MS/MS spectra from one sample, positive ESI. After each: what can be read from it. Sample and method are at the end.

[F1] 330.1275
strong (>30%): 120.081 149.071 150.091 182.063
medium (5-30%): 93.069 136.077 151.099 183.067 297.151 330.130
[M+H]+, C17H19N3O2S, c1(C)c(CSc2nc3cc(OC)ccc3[nH]2)ncc(C)c1OC, Ufiprazole [level 2]. Belongs to Organoheterocyclic compounds > Benzimidazoles. Retention time: 221 s.

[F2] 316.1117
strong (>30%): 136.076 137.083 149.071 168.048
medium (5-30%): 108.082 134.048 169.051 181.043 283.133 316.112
[M+H]+ of Omeprazole 4-desmethylthioether (C16H17N3O2S); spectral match. COc1ccc2[nH]c(SCc3ncc(C)c(O)c3C)nc2c1. (Organoheterocyclic compounds > Benzimidazoles). Retention time: 189 s.

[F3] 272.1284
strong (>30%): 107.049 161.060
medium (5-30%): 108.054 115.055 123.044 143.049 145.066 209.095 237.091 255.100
Putatively Higenamine (C16H17NO3, [M+H]+): Oc1ccc(CC2NCCc3cc(O)c(O)cc32)cc1. Class: Organoheterocyclic compounds / Isoquinolines and derivatives. Retention time: 67 s.

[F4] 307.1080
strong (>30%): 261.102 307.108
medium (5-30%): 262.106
Ion C18H15N2O3+, likely [M+H]+ of C18H14N2O3; structure open. Confidence 0.93. Retention time: 200 s.

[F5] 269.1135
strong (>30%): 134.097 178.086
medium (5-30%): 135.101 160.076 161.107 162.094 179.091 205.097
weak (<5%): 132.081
Ion C12H17N2O5+, likely [M+H]+ of C12H16N2O5; structure open. Class: Carboxylic acids and derivatives. Confidence 0.93. Retention time: 105 s.
Structure candidates for C12H16N2O5 [M+H]+, most likely first: NC(CCCCn1c(C=O)ccc1C(=O)O)C(=O)O (in silico): 0.19; none of these: 0.81

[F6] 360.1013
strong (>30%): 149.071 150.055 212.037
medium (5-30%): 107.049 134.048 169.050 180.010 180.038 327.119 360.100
Formula C17H17N3O4S, ion [M+H]+. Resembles Omeprazole sulfide 5-carboxylic acid (COc1ccc2[nH]c(SCc3ncc(C(=O)O)c(OC)c3C)nc2c1) but not peak for peak; possibly an isomer. Retention time: 186 s.

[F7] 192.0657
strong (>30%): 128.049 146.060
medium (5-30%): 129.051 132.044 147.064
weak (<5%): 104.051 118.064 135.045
(2-oxo-2,3-dihydro-1H-indol-3-yl)acetic acid, C10H9NO3, [M+H]+, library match (level 2). SMILES c1cccc2c1C(CC(=O)O)C(O)=N2. Belongs to Organoheterocyclic compounds > Indoles and derivatives. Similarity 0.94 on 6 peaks. Retention time: 148 s.

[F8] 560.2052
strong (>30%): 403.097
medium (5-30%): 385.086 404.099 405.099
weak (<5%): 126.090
Level 4: C25H27F2N7O6 | [M+H]+. Retention time: 194 s.

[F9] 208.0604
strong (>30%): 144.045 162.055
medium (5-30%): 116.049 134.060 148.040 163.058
Ion C10H10NO4+, likely [M+H]+ of C10H9NO4; structure open. Class: Indoles and derivatives. Confidence 1.00. Retention time: 86 s.
Structure candidates for C10H9NO4 [M+H]+, most likely first: 2-(7-hydroxy-2-oxo-1,3-dihydroindol-3-yl)acetic acid, O=C(O)CC1C(=O)Nc2c(O)cccc21: 0.14; 2-(6-hydroxy-2-oxo-1,3-dihydroindol-3-yl)acetic acid, O=C(O)CC1C(=O)Nc2cc(O)ccc21: 0.05; 2-(5-hydroxy-2-oxo-1,3-dihydroindol-3-yl)acetic acid, O=C(O)CC1C(=O)Nc2ccc(O)cc21 (in silico): 0.03; none of these: 0.78

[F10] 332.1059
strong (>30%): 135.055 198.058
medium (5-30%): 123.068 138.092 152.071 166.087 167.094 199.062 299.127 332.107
Ion C16H18N3O3S+, likely [M+H]+ of C16H17N3O3S; structure open. Class: Benzimidazoles. Confidence 0.99. Retention time: 156 s.
Structure candidates for C16H17N3O3S [M+H]+, most likely first: COc1c(CO)cnc(CSc2nc3ccc(O)cc3[nH]2)c1C (in silico): 0.15; COc1c(C)cnc(CSc2nc3ccc(O)cc3[nH]2)c1OC: 0.08; none of these: 0.77

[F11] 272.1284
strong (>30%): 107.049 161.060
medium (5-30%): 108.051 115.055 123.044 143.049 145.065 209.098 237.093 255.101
Putatively Higenamine (C16H17NO3, [M+H]+): Oc1ccc(CC2NCCc3cc(O)c(O)cc32)cc1. Compound class: Isoquinolines and derivatives. Retention time: 76 s.

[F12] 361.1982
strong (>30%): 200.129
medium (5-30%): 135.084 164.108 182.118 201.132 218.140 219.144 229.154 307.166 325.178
The ion is C16H29N2O7+. Confidence 0.93. Retention time: 76 s.

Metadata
Organism: Homo sapiens
Mass spectrometer: maXis
Preparation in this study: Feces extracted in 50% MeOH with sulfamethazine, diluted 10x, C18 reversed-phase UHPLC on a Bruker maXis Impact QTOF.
Extract: 50% methanol
Treatment: no buffer
Clinical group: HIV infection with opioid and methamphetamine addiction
Method: C18 RP-UHPLC, Bruker maXis Impact
Material: feces
Data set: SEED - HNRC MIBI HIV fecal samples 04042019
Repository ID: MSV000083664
